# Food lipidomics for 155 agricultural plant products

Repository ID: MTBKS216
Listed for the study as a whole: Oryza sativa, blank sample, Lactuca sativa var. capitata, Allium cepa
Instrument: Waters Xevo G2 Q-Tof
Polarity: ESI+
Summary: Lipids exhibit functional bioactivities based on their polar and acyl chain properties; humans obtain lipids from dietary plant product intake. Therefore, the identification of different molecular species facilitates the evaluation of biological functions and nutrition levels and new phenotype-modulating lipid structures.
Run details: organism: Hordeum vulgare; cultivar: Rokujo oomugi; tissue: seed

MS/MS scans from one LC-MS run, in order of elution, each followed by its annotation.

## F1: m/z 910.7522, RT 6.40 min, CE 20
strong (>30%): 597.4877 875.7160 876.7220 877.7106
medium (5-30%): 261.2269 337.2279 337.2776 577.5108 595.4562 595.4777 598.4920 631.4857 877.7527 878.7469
Composition C57H100NO7+; not identified further. Likely class: Glycerolipids. Confidence 0.99.
Peak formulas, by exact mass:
  595.4562 C35H63O7+
  597.4877 C39H65O4+
  875.7160 C57H95O6+

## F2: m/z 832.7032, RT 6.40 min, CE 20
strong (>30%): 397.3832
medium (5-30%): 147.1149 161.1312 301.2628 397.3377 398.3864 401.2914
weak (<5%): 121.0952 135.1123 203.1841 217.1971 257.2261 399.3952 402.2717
Formula C51H90O7, ion [M+NH4]+. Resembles Sitoindoside I (CCCCCCCCCCCCCCCC(=O)OCC1OC(OC2CCC3(C)C(=CCC4C3CCC3(C)C(C(C)CCC(CC)C(C)C)CCC43)C2)C(O)C(O)C1O) but not peak for peak; possibly an isomer. Chain, branch and double-bond positions are not determined. Belongs to Lipids and lipid-like molecules > Steroids and steroid derivatives.
Peak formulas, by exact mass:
  161.1312 C12H17+
  257.2261 C19H29+
  397.3832 C29H49+
  399.3952 C29H51+
  401.2914 C22H41O6+

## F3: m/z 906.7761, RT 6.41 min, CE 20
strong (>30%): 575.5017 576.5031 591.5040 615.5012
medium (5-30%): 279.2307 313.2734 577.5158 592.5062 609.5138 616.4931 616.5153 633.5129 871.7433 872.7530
Composition C55H104NO8+; not identified further. Likely class: Glycerolipids. Confidence 0.98.
Peak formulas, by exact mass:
  279.2307 C18H31O2+
  313.2734 C19H37O3+
  575.5017 C37H67O4+
  577.5158 C37H69O4+
  609.5138 C37H69O6+
  616.5153 C35H70NO7+
  633.5129 C39H69O6+
  871.7433 C55H99O7+

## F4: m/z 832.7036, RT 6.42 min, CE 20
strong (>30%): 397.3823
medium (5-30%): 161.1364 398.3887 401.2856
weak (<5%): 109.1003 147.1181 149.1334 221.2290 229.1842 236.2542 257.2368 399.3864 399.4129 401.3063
Formula C51H90O7, ion [M+NH4]+. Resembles Sitoindoside I (CCCCCCCCCCCCCCCC(=O)OCC1OC(OC2CCC3(C)C(=CCC4C3CCC3(C)C(C(C)CCC(CC)C(C)C)CCC43)C2)C(O)C(O)C1O) but not peak for peak; possibly an isomer. Chain, branch and double-bond positions are not determined. Belongs to Steroids and steroid derivatives.
Peak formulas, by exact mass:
  109.1003 C8H13+
  147.1181 C11H15+
  149.1334 C11H17+
  397.3823 C29H49+
  401.2856 C29H37O+

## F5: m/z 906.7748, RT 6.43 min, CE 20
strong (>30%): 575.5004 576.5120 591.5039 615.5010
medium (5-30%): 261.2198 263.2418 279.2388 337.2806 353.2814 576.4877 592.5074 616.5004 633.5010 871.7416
Composition C55H104NO8+; not identified further. Likely class: Glycerolipids. Confidence 0.98.
Peak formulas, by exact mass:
  261.2198 C18H29O+
  353.2814 C25H37O+
  575.5004 C37H67O4+
  576.4877 C32H66NO7+
  871.7416 C55H99O7+

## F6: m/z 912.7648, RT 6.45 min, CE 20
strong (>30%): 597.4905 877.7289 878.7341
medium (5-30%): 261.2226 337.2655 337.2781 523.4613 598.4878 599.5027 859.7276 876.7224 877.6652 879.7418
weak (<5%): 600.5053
Composition C57H102NO7+; not identified further. Likely class: Glycerolipids. Confidence 0.99.
Peak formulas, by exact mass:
  261.2226 C18H29O+
  597.4905 C39H65O4+
  598.4878 C38H64NO4+
  599.5027 C39H67O4+
  877.7289 C57H97O6+

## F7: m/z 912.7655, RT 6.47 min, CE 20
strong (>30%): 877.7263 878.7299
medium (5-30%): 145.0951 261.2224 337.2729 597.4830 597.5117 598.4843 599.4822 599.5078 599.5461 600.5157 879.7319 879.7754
Composition C57H102NO7+; not identified further. Likely class: Glycerolipids. Confidence 0.99.
Peak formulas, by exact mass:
  261.2224 C18H29O+
  337.2729 C21H37O3+
  597.4830 C39H65O4+
  598.4843 C38H64NO4+
  599.5078 C39H67O4+
  600.5157 C35H70NO6+
  877.7263 C57H97O6+
  878.7299 C56H96NO6+

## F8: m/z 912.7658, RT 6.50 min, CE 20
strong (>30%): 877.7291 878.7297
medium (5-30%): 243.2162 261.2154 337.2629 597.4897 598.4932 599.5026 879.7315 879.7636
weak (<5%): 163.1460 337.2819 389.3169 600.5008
Composition C57H102NO7+; not identified further. Likely class: Glycerolipids. Confidence 0.99.
Peak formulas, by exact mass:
  597.4897 C39H65O4+
  599.5026 C39H67O4+
  877.7291 C57H97O6+
  878.7297 C56H96NO6+

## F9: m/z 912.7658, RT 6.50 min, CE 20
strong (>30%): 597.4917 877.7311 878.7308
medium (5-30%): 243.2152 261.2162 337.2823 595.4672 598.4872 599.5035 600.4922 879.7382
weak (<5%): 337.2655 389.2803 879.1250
Composition C57H102NO7+; not identified further. Likely class: Glycerolipids. Confidence 0.99.
Peak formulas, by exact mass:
  595.4672 C39H63O4+
  597.4917 C39H65O4+
  598.4872 C38H64NO4+
  599.5035 C39H67O4+
  877.7311 C57H97O6+
  878.7308 C56H96NO6+

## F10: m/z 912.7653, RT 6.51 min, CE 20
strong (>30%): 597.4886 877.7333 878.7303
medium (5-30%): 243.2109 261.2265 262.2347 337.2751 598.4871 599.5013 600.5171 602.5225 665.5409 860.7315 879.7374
Composition C57H102NO7+; not identified further. Likely class: Glycerolipids. Confidence 0.99.
Peak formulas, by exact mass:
  243.2109 C18H27+
  337.2751 C21H37O3+
  597.4886 C39H65O4+
  598.4871 C38H64NO4+
  599.5013 C39H67O4+
  600.5171 C35H70NO6+
  665.5409 C40H73O7+
  860.7315 C53H98NO7+
  877.7333 C57H97O6+
  878.7303 C56H96NO6+

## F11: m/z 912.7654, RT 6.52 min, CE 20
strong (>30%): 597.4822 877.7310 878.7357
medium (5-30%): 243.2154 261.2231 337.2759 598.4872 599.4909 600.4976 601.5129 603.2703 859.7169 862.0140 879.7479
Composition C57H102NO7+; not identified further. Likely class: Glycerolipids. Confidence 0.99.
Peak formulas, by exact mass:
  261.2231 C18H29O+
  598.4872 C38H64NO4+
  600.4976 C38H66NO4+
  859.7169 C57H95O5+
  877.7310 C57H97O6+

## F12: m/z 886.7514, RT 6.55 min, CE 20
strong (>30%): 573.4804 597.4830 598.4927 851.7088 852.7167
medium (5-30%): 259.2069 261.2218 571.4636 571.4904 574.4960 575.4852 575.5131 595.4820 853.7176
Composition C55H100NO7+; not identified further. Likely class: Glycerolipids. Confidence 0.98.
Peak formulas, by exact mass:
  259.2069 C18H27O+
  261.2218 C18H29O+
  571.4904 C34H67O6+
  597.4830 C39H65O4+
  851.7088 C55H95O6+

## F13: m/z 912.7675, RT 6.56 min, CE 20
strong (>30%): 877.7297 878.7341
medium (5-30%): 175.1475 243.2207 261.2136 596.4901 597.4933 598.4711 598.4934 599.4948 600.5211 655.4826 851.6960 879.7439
Composition C57H102NO7+; not identified further. Likely class: Glycerolipids. Confidence 0.99.
Peak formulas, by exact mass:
  175.1475 C13H19+
  596.4901 C35H66NO6+
  598.4711 C34H64NO7+
  600.5211 C35H70NO6+
  877.7297 C57H97O6+

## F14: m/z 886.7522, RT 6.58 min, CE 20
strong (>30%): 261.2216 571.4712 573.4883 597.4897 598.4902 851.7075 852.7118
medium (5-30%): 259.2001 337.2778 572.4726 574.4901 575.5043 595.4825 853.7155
Composition C55H100NO7+; not identified further. Likely class: Glycerolipids. Confidence 0.98.
Peak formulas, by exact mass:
  261.2216 C18H29O+
  571.4712 C37H63O4+
  573.4883 C37H65O4+
  575.5043 C37H67O4+
  597.4897 C39H65O4+
  851.7075 C55H95O6+
  852.7118 C54H94NO6+

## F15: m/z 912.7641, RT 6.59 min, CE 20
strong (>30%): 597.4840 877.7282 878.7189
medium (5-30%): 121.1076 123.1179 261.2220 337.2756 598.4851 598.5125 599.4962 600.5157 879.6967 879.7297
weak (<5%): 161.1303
Composition C57H102NO7+; not identified further. Likely class: Glycerolipids. Confidence 0.99.
Peak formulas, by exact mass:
  123.1179 C9H15+
  261.2220 C18H29O+
  337.2756 C21H37O3+
  597.4840 C39H65O4+
  598.4851 C38H64NO4+
  600.5157 C35H70NO6+
  877.7282 C57H97O6+
  878.7189 C56H96NO6+

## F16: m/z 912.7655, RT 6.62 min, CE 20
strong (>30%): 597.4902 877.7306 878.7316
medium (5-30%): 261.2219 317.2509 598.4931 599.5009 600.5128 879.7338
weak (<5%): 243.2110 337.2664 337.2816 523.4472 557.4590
Composition C57H102NO7+; not identified further. Likely class: Glycerolipids. Confidence 0.99.
Peak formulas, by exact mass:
  243.2110 C18H27+
  261.2219 C18H29O+
  523.4472 C36H59O2+
  597.4902 C39H65O4+
  599.5009 C39H67O4+
  877.7306 C57H97O6+

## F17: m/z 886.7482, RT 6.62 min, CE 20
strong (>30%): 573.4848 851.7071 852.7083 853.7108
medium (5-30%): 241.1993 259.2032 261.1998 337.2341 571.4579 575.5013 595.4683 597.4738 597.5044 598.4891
Composition C55H100NO7+; not identified further. Likely class: Glycerolipids. Confidence 0.99.
Peak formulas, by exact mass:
  571.4579 C33H63O7+
  573.4848 C37H65O4+
  575.5013 C37H67O4+
  597.4738 C35H65O7+
  597.5044 C36H69O6+
  851.7071 C55H95O6+
  852.7083 C54H94NO6+

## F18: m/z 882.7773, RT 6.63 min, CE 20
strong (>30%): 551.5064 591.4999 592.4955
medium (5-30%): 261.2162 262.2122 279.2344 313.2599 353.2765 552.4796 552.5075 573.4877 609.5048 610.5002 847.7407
TG 50:1;O2, C53H100O8, [M+NH4]+ (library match). Sum composition; the individual chains are not resolved. Compound class: triacylglycerol.
Peak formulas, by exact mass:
  551.5064 C35H67O4+
  609.5048 C37H69O6+
  610.5002 C36H68NO6+
  847.7407 C53H99O7+

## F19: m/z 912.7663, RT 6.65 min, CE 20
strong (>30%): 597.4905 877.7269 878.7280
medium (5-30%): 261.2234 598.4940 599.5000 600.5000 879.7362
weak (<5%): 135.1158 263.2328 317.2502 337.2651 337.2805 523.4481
Composition C57H102NO7+; not identified further. Likely class: Glycerolipids. Confidence 0.99.
Peak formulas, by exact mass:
  261.2234 C18H29O+
  317.2502 C21H33O2+
  523.4481 C36H59O2+
  597.4905 C39H65O4+
  599.5000 C39H67O4+
  600.5000 C38H66NO4+
  877.7269 C57H97O6+
  878.7280 C56H96NO6+

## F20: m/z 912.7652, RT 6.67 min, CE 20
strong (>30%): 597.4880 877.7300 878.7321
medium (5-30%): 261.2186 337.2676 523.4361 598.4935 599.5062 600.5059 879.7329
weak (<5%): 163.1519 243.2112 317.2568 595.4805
Composition C57H102NO7+; not identified further. Likely class: Glycerolipids. Confidence 0.99.
Peak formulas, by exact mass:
  243.2112 C18H27+
  523.4361 C32H59O5+
  597.4880 C39H65O4+
  599.5062 C39H67O4+
  877.7300 C57H97O6+

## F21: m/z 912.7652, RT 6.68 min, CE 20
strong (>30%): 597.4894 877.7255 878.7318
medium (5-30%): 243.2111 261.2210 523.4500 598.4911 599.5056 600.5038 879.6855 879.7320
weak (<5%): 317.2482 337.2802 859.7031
Composition C57H102NO7+; not identified further. Likely class: Glycerolipids. Confidence 0.99.
Peak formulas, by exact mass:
  243.2111 C18H27+
  261.2210 C18H29O+
  317.2482 C21H33O2+
  523.4500 C36H59O2+
  597.4894 C39H65O4+
  599.5056 C39H67O4+
  600.5038 C38H66NO4+
  877.7255 C57H97O6+

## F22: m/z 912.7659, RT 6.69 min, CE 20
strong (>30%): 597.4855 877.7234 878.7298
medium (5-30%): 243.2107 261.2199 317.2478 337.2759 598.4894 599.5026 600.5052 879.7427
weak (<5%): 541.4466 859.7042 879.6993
Composition C57H102NO7+; not identified further. Likely class: Glycerolipids. Confidence 0.99.
Peak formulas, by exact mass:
  243.2107 C18H27+
  261.2199 C18H29O+
  317.2478 C21H33O2+
  541.4466 C32H61O6+
  597.4855 C39H65O4+
  599.5026 C39H67O4+
  877.7234 C57H97O6+
  878.7298 C56H96NO6+

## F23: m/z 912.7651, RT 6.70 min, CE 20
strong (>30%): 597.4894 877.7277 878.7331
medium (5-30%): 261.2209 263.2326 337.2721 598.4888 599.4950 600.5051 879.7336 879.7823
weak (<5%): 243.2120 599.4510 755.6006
Composition C57H102NO7+; not identified further. Likely class: Glycerolipids. Confidence 0.99.
Peak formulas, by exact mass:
  243.2120 C18H27+
  261.2209 C18H29O+
  337.2721 C21H37O3+
  597.4894 C39H65O4+
  877.7277 C57H97O6+

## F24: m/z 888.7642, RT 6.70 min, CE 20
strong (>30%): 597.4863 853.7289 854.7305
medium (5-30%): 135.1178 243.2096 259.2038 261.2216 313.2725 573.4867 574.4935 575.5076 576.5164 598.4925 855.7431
Composition C55H102NO7+; not identified further. Likely class: Glycerolipids. Confidence 0.99.
Peak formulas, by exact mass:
  135.1178 C10H15+
  243.2096 C18H27+
  259.2038 C18H27O+
  261.2216 C18H29O+
  313.2725 C19H37O3+
  573.4867 C37H65O4+
  575.5076 C37H67O4+
  576.5164 C33H70NO6+
  853.7289 C55H97O6+
  854.7305 C54H96NO6+

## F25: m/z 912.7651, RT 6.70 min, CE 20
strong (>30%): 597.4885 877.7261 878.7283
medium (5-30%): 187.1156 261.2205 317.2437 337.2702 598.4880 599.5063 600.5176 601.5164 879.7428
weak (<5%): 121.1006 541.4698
Composition C57H102NO7+; not identified further. Likely class: Glycerolipids. Confidence 0.99.
Peak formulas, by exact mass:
  121.1006 C9H13+
  261.2205 C18H29O+
  597.4885 C39H65O4+
  598.4880 C38H64NO4+
  599.5063 C39H67O4+
  600.5176 C35H70NO6+
  601.5164 C39H69O4+
  877.7261 C57H97O6+
  878.7283 C56H96NO6+

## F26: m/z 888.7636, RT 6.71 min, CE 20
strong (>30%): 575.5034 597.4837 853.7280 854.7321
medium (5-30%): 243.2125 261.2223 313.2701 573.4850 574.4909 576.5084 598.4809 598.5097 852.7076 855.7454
Likely formula C55H98O7 ([M+NH4]+, ion C55H102NO7+). Likely class: Glycerolipids. Confidence 0.94.
Peak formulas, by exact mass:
  243.2125 C18H27+
  261.2223 C18H29O+
  573.4850 C37H65O4+
  575.5034 C37H67O4+
  853.7280 C55H97O6+

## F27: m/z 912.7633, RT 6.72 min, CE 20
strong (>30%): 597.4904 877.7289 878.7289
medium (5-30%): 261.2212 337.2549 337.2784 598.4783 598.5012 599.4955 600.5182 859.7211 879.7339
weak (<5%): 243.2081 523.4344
Composition C57H102NO7+; not identified further. Likely class: Glycerolipids. Confidence 0.99.
Peak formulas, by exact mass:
  261.2212 C18H29O+
  337.2549 C24H33O+
  523.4344 C32H59O5+
  597.4904 C39H65O4+
  598.5012 C35H68NO6+
  600.5182 C35H70NO6+
  859.7211 C57H95O5+
  877.7289 C57H97O6+
  878.7289 C56H96NO6+

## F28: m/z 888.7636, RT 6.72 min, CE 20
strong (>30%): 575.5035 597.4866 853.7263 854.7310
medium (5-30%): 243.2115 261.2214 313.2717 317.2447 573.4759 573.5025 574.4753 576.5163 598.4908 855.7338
Likely formula C55H98O7 ([M+NH4]+, ion C55H102NO7+). Likely class: Glycerolipids. Confidence 0.91.
Peak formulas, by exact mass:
  243.2115 C18H27+
  261.2214 C18H29O+
  313.2717 C19H37O3+
  575.5035 C37H67O4+
  576.5163 C33H70NO6+
  853.7263 C55H97O6+

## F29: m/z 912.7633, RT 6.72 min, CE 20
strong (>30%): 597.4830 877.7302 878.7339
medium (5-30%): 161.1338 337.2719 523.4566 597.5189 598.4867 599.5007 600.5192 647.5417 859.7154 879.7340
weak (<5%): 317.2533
Composition C57H102NO7+; not identified further. Likely class: Glycerolipids. Confidence 0.99.
Peak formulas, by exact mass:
  161.1338 C12H17+
  337.2719 C21H37O3+
  597.4830 C39H65O4+
  599.5007 C39H67O4+
  600.5192 C35H70NO6+
  859.7154 C57H95O5+
  877.7302 C57H97O6+

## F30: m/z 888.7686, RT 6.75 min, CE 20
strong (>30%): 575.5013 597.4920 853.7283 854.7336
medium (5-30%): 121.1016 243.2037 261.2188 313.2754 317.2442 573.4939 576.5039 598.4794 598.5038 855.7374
Composition C55H102NO7+; not identified further. Likely class: Glycerolipids. Confidence 0.99.
Peak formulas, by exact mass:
  121.1016 C9H13+
  313.2754 C19H37O3+
  575.5013 C37H67O4+
  598.5038 C35H68NO6+
  853.7283 C55H97O6+
